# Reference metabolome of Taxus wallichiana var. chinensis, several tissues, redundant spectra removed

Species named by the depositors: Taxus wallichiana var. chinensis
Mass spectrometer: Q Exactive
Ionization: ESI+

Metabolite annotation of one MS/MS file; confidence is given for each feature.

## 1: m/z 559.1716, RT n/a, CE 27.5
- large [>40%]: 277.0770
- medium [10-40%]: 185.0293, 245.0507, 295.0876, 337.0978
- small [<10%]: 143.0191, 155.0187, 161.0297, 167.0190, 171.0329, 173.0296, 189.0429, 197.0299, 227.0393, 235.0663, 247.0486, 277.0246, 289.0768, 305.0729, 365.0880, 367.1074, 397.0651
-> Unassigned.

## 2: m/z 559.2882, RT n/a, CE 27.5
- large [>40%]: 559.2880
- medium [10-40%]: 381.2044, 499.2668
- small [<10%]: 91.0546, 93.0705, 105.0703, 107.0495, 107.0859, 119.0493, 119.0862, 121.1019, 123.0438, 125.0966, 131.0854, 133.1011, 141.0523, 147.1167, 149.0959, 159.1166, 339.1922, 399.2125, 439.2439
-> C29H44NaO9+; most likely C29H44O9 as [M+Na]+. No structure assigned. Confidence 0.98.
Peak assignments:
- 91.0546 = C7H7+
- 93.0705 = C7H9+
- 105.0703 = C8H9+
- 107.0495 = C7H7O+
- 107.0859 = C8H11+
- 119.0493 = C8H7O+
- 119.0862 = C9H11+
- 121.1019 = C9H13+
- 123.0438 = C7H7O2+
- 125.0966 = C8H13O+
- 131.0854 = C10H11+
- 133.1011 = C10H13+
- 141.0523 = C5H10NaO3+
- 147.1167 = C11H15+
- 149.0959 = C10H13O+
- 159.1166 = C12H15+
- 381.2044 = C22H30NaO4+
- 499.2668 = C27H40NaO7+ (C2H4O2 lost)
- 559.2880 = precursor

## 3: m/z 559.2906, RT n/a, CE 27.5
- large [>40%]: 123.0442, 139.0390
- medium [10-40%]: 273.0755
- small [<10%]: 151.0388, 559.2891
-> Ion formula C31H43O9+; adduct and structure open. Class: Flavonoids. Confidence 0.96.
Peak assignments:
- 123.0442 = C7H7O2+
- 139.0390 = C7H7O3+
- 151.0388 = C8H7O3+
- 273.0755 = C15H13O5+
- 559.2891 = precursor

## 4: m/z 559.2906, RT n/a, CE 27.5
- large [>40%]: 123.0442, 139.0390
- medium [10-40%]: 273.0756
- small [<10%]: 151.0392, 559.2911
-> Ion formula C31H43O9+; adduct and structure open. Confidence 0.96.
Peak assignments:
- 123.0442 = C7H7O2+
- 139.0390 = C7H7O3+
- 151.0392 = C8H7O3+
- 273.0756 = C15H13O5+
- 559.2911 = precursor

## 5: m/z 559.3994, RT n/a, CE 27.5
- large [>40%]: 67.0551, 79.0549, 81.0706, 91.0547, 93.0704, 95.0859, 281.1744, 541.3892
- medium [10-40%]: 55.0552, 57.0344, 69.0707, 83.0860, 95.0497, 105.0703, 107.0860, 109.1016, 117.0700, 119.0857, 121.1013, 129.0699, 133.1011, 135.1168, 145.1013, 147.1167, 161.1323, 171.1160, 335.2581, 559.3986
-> Ion formula probably C34H55O6+. Confidence 0.81.
Peak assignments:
- 55.0552 = C4H7+
- 57.0344 = C3H5O+
- 67.0551 = C5H7+
- 69.0707 = C5H9+
- 79.0549 = C6H7+
- 81.0706 = C6H9+
- 83.0860 = C6H11+
- 91.0547 = C7H7+
- 93.0704 = C7H9+
- 95.0497 = C6H7O+
- 95.0859 = C7H11+
- 105.0703 = C8H9+
- 107.0860 = C8H11+
- 109.1016 = C8H13+
- 117.0700 = C9H9+
- 119.0857 = C9H11+
- 121.1013 = C9H13+
- 129.0699 = C10H9+
- 133.1011 = C10H13+
- 135.1168 = C10H15+
- 145.1013 = C11H13+
- 147.1167 = C11H15+
- 161.1323 = C12H17+
- 171.1160 = C13H15+
- 281.1744 = C16H25O4+
- 335.2581 = C21H35O3+
- 541.3892 = C34H53O5+ (H2O lost)
- 559.3986 = precursor
